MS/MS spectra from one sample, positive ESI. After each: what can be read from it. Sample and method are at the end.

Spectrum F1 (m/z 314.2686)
strong (>30%): 55.0557 [C4H7+] 67.0558 [C5H7+] 79.0550 [C6H7+] 81.0711 [C6H9+] 91.0559 93.0708 [C7H9+] 95.0867 [C7H11+] 107.0871 109.0997 [C8H13+] 177.1628 261.2285 279.2269 296.2635
medium (5-30%): 69.0736 83.0498 [C5H7O+] 105.0727 121.1004 [C9H13+] 133.0998 [C10H13+] 135.1173 [C10H15+] 137.0967 [C9H13O+] 145.1022 [C11H13+] 147.1194 155.1081 [C9H15O2+] 159.1119 169.1237 [C10H17O2+] 173.1290 233.2358 243.2045
Annotation: Ion formula C18H36NO3+; adduct and structure open. (p = 1.00). RT = 6.3 min

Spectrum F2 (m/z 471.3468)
strong (>30%): 201.1632 [C15H21+] 205.1584 [C14H21O+] 219.1023 [C13H15O3+] 397.1295 411.1794 453.1950
medium (5-30%): 95.0855 [C7H11+] 107.0842 [C8H11+] 135.0431 [C8H7O2+] 137.1314 [C10H17+] 145.0997 [C11H13+] 163.0377 [C9H7O3+] 173.1355 177.0932 177.1647 [C13H21+] 187.1457 189.1613 191.0257 203.1738 255.0629 389.3186 [C29H41+] 407.3283 [C29H43O+] 425.3407 [C29H45O2+] 435.3293 [C30H43O2+] 453.1649 453.1823 453.2852 453.3366 [C30H45O3+]
Annotation: Ion formula C30H47O4+; adduct and structure open. Class: Prenol lipids. (p = 0.99). RT = 6.3 min.
Candidates, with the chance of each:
  euscaphic acid, CC1CCC2(C(=O)O)CCC3(C)C(=CCC4C5(C)CC(O)C(O)C(C)(C)C5CCC43C)C2C1(C)O as [M+H-H2O]+, p=0.10
  Gypsogenin, CC1(C)CCC2(C(=O)O)CCC3(C)C(=CCC4C5(C)CCC(O)C(C)(C=O)C5CCC43C)C2C1 as [M+H]+, p=0.06
  other, p=0.84

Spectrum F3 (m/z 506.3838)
strong (>30%): 145.1025 [C11H13+] 189.1638 [C14H21+] 201.1634 [C15H21+] 205.1579 [C14H21O+] 247.1622 407.3360 425.3389 [C29H45O2+] 453.3411 471.3463 [C30H47O4+]
medium (5-30%): 81.0708 [C6H9+] 93.0698 [C7H9+] 95.0880 109.1041 119.0883 121.1078 131.0857 [C10H11+] 133.1011 [C10H13+] 137.1273 147.1179 [C11H15+] 161.1446 175.1560 177.1652 [C13H21+] 199.1481 [C15H19+] 207.1741 [C14H23O+] 217.1585 [C15H21O+] 263.1508 383.2878 435.3319
Annotation: Ion formula C30H52NO5+; adduct and structure open. (p = 1.00). RT = 6.3 min

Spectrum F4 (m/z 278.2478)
strong (>30%): 67.0565 79.0554 [C6H7+] 81.0714 [C6H9+] 93.0716 95.0863 [C7H11+] 109.1012 [C8H13+] 121.1009 [C9H13+] 243.2118 [C18H27+] 261.2224 [C18H29O+]
medium (5-30%): 55.0563 65.0394 [C5H5+] 69.0708 [C5H9+] 91.0548 [C7H7+] 105.0711 [C8H9+] 107.0858 [C8H11+] 119.0851 [C9H11+] 123.1145 131.0843 [C10H11+] 135.1166 [C10H15+] 145.1023 [C11H13+] 147.1169 [C11H15+] 149.1321 [C11H17+] 161.1321 [C12H17+] 163.1497 173.1326 177.1650 [C13H21+] 179.1430 [C12H19O+] 187.1481
Annotation: Ion formula C18H32NO+; adduct and structure open. (p = 0.98). RT = 6.4 min

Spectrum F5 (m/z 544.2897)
strong (>30%): 291.1028 [C19H15O3+] 323.1280 [C20H19O4+] 425.1933 [C25H29O6+]
medium (5-30%): 263.1081 [C18H15O2+] 292.0996 [C11H18NO8+] 318.1735 336.2302 [C23H30NO+] 544.2972
weak (<5%): 85.0628 277.0882
Annotation: C30H42NO8+; most likely C30H38O8 as [M+NH4]+. No structure assigned. (p = 0.99). RT = 6.4 min.
Candidates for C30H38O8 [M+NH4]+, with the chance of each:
  COc1cc(C2Oc3c(OC)cc(C=CCOC(=O)CC(C)C)cc3C2COC(=O)CC(C)C)ccc1O, p=0.44
  other, p=0.56

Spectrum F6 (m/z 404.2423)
strong (>30%): 107.0494 [C7H7O+] 163.0755 [C10H11O2+] 237.1471 [C14H21O3+]
medium (5-30%): 105.0703 [C8H9+] 121.0597 131.1059 [C7H15O2+] 133.0645 [C9H9O+] 145.0667 147.0826 181.0834 404.2435 [C23H34NO5+ (precursor)]
weak (<5%): 57.0355 57.0732 91.0578 133.1024 172.1351
Annotation: Ion formula C23H34NO5+; adduct and structure open. (p = 0.98). RT = 6.4 min

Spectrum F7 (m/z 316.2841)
strong (>30%): 57.0721 67.0560 69.0708 [C5H9+] 71.0880 79.0558 [C6H7+] 81.0718 83.0863 [C6H11+] 93.0710 [C7H9+] 95.0870 [C7H11+] 97.1020 [C7H13+] 109.1009 [C8H13+] 133.1020 [C10H13+] 155.1427 [C10H19O+] 161.1305 245.2258 [C18H29+] 263.2408 280.2629 [C18H34NO+]
medium (5-30%): 55.0571 105.0726 107.0865 [C8H11+] 119.0857 [C9H11+] 121.0993 [C9H13+] 123.1170 [C9H15+] 137.0983 141.1271 [C9H17O+] 147.1154 [C11H15+] 281.2457 [C18H33O2+] 298.2751 [C18H36NO2+]
Annotation: Ion formula C18H38NO3+; adduct and structure open. (p = 1.00). RT = 6.5 min

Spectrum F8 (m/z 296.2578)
strong (>30%): 67.0535 [C5H7+] 71.0499 [C4H7O+] 79.0543 [C6H7+] 81.0698 [C6H9+] 83.0861 [C6H11+] 93.0697 [C7H9+] 95.0832 105.0685 [C8H9+] 107.0848 [C8H11+] 109.1001 [C8H13+] 121.1011 [C9H13+] 123.1171 [C9H15+] 135.1156 [C10H15+] 261.2154 279.2278
medium (5-30%): 55.0562 69.0710 [C5H9+] 73.0323 77.0385 [C6H5+] 89.0593 91.0526 [C7H7+] 133.0888 149.1288 161.1316 [C12H17+] 173.1362 195.1246 221.1921 [C15H25O+] 237.2066
Annotation: Ion formula C18H34NO2+; adduct and structure open. (p = 0.98). RT = 6.6 min

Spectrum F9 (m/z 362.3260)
strong (>30%): 270.2780 [C17H36NO+] 362.3261 [C20H44NO4+ (precursor)]
medium (5-30%): 88.0763 [C4H10NO+] 314.3054 [C19H40NO2+] 344.3138 [C20H42NO3+] 345.1566
weak (<5%): 45.0355 71.0869 [C5H11+] 72.0800 75.0436 81.0723 86.0625 104.0695 [C4H10NO2+] 111.0419 132.1010 [C6H14NO2+] 162.1075 166.1041 173.0762 282.2864 300.2783
Annotation: Ion formula C20H44NO4+; adduct and structure open. (p = 0.97). RT = 6.7 min.
Candidates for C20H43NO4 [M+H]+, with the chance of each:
  3-[2,3-dihydroxypropyl(tetradecyl)amino]propane-1,2-diol, CCCCCCCCCCCCCCN(CC(O)CO)CC(O)CO, p=0.23
  other, p=0.77

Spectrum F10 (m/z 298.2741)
strong (>30%): 55.0571 67.0554 [C5H7+] 69.0703 [C5H9+] 81.0699 [C6H9+] 95.0840 [C7H11+] 109.1024 [C8H13+] 123.1156 [C9H15+]
medium (5-30%): 71.0851 [C5H11+] 77.0419 79.0542 [C6H7+] 83.0848 [C6H11+] 91.0540 [C7H7+] 93.0690 [C7H9+] 97.0637 [C6H9O+] 97.1006 [C7H13+] 107.0848 [C8H11+] 111.0796 [C7H11O+] 114.0904 [C6H12NO+] 119.0860 [C9H11+] 135.1202 137.1319 [C10H17+] 161.1289 163.1468 [C12H19+] 175.1464 179.1415 245.2176 263.2297 280.2634 [C18H34NO+]
Annotation: Ion formula C18H36NO2+; adduct and structure open. (p = 1.00). RT = 6.7 min

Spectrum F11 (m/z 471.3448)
strong (>30%): 191.1776 [C14H23+] 201.1636 [C15H21+] 205.1539 247.1678 [C16H23O2+]
medium (5-30%): 81.0719 95.0844 [C7H11+] 105.0711 [C8H9+] 107.0859 [C8H11+] 109.0962 119.0850 [C9H11+] 121.0971 123.1160 [C9H15+] 147.0749 153.0902 [C9H13O2+] 163.1459 175.1449 177.1629 [C13H21+] 187.1447 199.1493 [C15H19+] 205.1112 341.0992 407.3195 407.3367
weak (<5%): 111.0828 135.1186
Annotation: Ion formula C30H47O4+; adduct and structure open. Class: Prenol lipids. (p = 0.99). RT = 6.7 min.
Candidates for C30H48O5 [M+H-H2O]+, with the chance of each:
  euscaphic acid, CC1CCC2(C(=O)O)CCC3(C)C(=CCC4C5(C)CC(O)C(O)C(C)(C)C5CCC43C)C2C1(C)O, p=0.10
  other, p=0.90

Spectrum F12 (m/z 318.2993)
strong (>30%): 270.2810 [C17H36NO+] 318.2982 [C18H40NO3+ (precursor)]
medium (5-30%): 88.0757 [C4H10NO+] 118.0864 [C5H12NO2+]
weak (<5%): 41.0433 56.0566 57.0714 [C4H9+] 58.0661 67.0563 69.0704 74.0627 80.0568 122.0805 [C4H12NO3+] 173.0596
Annotation: Ion formula C18H40NO3+; adduct and structure open. (p = 0.99). RT = 6.7 min.
Candidates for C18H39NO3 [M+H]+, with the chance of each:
  N,N-bis(2-hydroxyethyl)tetradecan-1-amine oxide, CCCCCCCCCCCCCC[N+]([O-])(CCO)CCO, p=0.27
  other, p=0.73

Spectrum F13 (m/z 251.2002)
strong (>30%): 67.0538 [C5H7+] 79.0544 [C6H7+] 81.0695 [C6H9+] 91.0527 [C7H7+] 107.0841 [C8H11+]
medium (5-30%): 55.0208 55.0540 [C4H7+] 57.0342 [C3H5O+] 57.0684 [C4H9+] 69.0735 83.0495 [C5H7O+] 83.0871 [C6H11+] 85.0651 [C5H9O+] 89.0556 93.0705 [C7H9+] 95.0840 [C7H11+] 95.0941 97.0591 97.0672 103.0512 109.1004 [C8H13+] 131.0792 145.1015
weak (<5%): 41.0420 59.0489 98.9877 133.1019
Annotation: Ion formula C16H27O2+; adduct and structure open. (p = 1.00). RT = 6.7 min

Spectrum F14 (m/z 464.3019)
strong (>30%): 107.0486 [C7H7O+] 181.0844 [C10H13O3+]
medium (5-30%): 75.0470 131.1084 149.0976 [C10H13O+] 191.1104 219.1413 237.1482 [C14H21O3+] 405.2133
weak (<5%): 57.0727 109.1000 [C8H13+] 133.0636 147.0810 223.1320 289.1792 [C18H25O3+] 447.2703
Annotation: Ion formula C26H42NO6+; adduct and structure open. (p = 0.99). RT = 6.7 min

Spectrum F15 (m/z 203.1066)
strong (>30%): 103.0554 [C8H7+] 105.0706 [C8H9+] 121.0645 [C8H9O+] 128.0642 131.0482 [C9H7O+] 145.0683 161.0964 [C11H13O+]
medium (5-30%): 67.0603 77.0416 79.0538 [C6H7+] 91.0536 [C7H7+] 91.0622 93.0713 [C7H9+] 101.9472 107.0505 [C7H7O+] 115.0553 [C9H7+] 117.0701 [C9H9+] 119.0842 [C9H11+] 127.0562 131.0886 133.1040 143.0840 [C11H11+] 143.0893 146.0720
weak (<5%): 43.0192 [C2H3O+] 65.0398 [C5H5+] 101.9571 102.0470
Annotation: Ion formula C13H15O2+; adduct and structure open. (p = 1.00). RT = 6.8 min

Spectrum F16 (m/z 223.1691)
strong (>30%): 124.0523 223.1690 [C14H23O2+ (precursor)]
medium (5-30%): 85.0288 [C4H5O2+] 137.0593 [C8H9O2+]
weak (<5%): 41.0431 43.0230 73.0273 81.0702 111.0441 [C6H7O2+] 125.0601 [C7H9O2+] 138.0668 151.0718 191.0030 207.0319
Annotation: C14H23O2+; most likely C14H22O2 as [M+H]+. No structure assigned. (p = 0.99). RT = 6.8 min

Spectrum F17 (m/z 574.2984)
strong (>30%): 191.0689 [C11H11O3+] 199.0751 [C13H11O2+] 321.1154 [C13H21O9+] 353.1348 [C21H21O5+] 353.1487 423.1855 455.1995
medium (5-30%): 131.0503 [C9H7O+] 159.0811 [C11H11O+] 167.0662 167.0757 175.0732 [C11H11O2+] 261.0887 [C18H13O2+] 275.0758 [C11H15O8+] 279.2377 289.0865 [C19H13O3+] 289.1146 290.0965 [C22H12N+] 296.2596 [C18H34NO2+] 338.1180
weak (<5%): 95.0874
Annotation: Ion formula C31H44NO9+; adduct and structure open. (p = 0.98). RT = 6.9 min

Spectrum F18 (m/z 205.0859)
strong (>30%): 121.0293 [C7H5O2+] 149.0240 [C8H5O3+]
medium (5-30%): 65.0405 84.9631 93.0337 [C6H5O+]
weak (<5%): 56.9676 57.0694 79.0537 105.0711 129.0680 145.0181
Annotation: Ion formula C12H13O3+; adduct and structure open. (p = 1.00). RT = 7.0 min

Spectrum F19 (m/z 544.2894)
strong (>30%): 137.0587 [C8H9O2+] 161.0589 [C10H9O2+] 291.0999 [C19H15O3+] 323.1263 [C20H19O4+]
medium (5-30%): 199.0735 [C13H11O2+] 231.0802 [C17H11O+] 259.0749 [C18H11O2+] 260.0830 263.1039 [C18H15O2+] 292.1073 425.1945 [C25H29O6+]
weak (<5%): 133.0636 [C9H9O+] 203.0839 220.0888 232.0911 247.0773 248.0871 276.0692 276.0871 [C14H14NO5+] 277.0887 290.2009 393.1580 393.1807
Annotation: C30H42NO8+; most likely C30H38O8 as [M+NH4]+. No structure assigned. (p = 0.99). RT = 7.0 min.
Candidates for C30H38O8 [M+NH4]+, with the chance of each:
  COc1cc(C2Oc3c(OC)cc(C=CCOC(=O)CC(C)C)cc3C2COC(=O)CC(C)C)ccc1O, p=0.49
  other, p=0.51

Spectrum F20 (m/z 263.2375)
strong (>30%): 67.0548 [C5H7+] 79.0540 [C6H7+] 81.0696 [C6H9+] 91.0541 [C7H7+] 93.0696 [C7H9+] 95.0847 [C7H11+] 109.1000 [C8H13+] 133.1012 [C10H13+] 203.1766 245.2190 263.2374 [C18H31O+ (precursor)]
medium (5-30%): 55.0564 69.0712 [C5H9+] 77.0390 [C6H5+] 83.0875 95.0480 [C6H7O+] 97.0628 105.0696 [C8H9+] 107.0840 [C8H11+] 119.0854 [C9H11+] 121.1008 [C9H13+] 123.1154 [C9H15+] 131.0846 [C10H11+] 137.1268 147.1158 [C11H15+] 161.1280 163.1451 175.1492 [C13H19+]
Annotation: Tentative composition C18H31O+. (p = 0.80). RT = 7.1 min

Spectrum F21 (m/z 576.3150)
strong (>30%): 161.0585 [C10H9O2+] 179.0715 [C10H11O3+] 193.0853 [C11H13O3+] 277.2166 [C18H29O2+] 291.0975 559.3757
medium (5-30%): 89.0606 105.0703 [C8H9+] 121.0651 [C8H9O+] 133.0648 [C9H9O+] 133.0849 163.0752 [C10H11O2+] 165.0907 [C10H13O2+] 177.1135 199.0721 209.1169 [C12H17O3+] 233.1861 259.0732 [C18H11O2+] 281.2942 295.1565 301.1423 [C18H21O4+] 323.1245 393.1650 425.1881 425.2047 447.2477 447.2868 [C30H39O3+] 527.2543
Annotation: Ion formula C31H46NO9+; adduct and structure open. (p = 0.99). RT = 7.2 min

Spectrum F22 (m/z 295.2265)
strong (>30%): 67.0570 71.0860 [C5H11+] 77.0415 79.0550 [C6H7+] 91.0525 [C7H7+] 93.0686 [C7H9+] 105.0721 107.0835 121.0999 [C9H13+] 131.0849 [C10H11+] 133.1003 [C10H13+] 135.1170 [C10H15+] 149.1310 [C11H17+] 151.1132 [C10H15O+] 179.1447 [C12H19O+]
medium (5-30%): 41.0438 43.0559 53.0390 [C4H5+] 55.0561 69.0718 81.0696 [C6H9+] 83.0485 [C5H7O+] 93.0732 99.0796 [C6H11O+] 109.1022 [C8H13+] 141.0931 249.2161 277.2181 [C18H29O2+]
Annotation: C18H31O3+; most likely C18H30O3 as [M+H]+. No structure assigned. (p = 0.71). RT = 7.2 min

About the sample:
Source given for the study: unidentified soil organisms
MS platform: TripleTOF 5600
Material: soil
Method: positive mode, TripleTOF 5600
Study: Nitrogen deposition soil samples
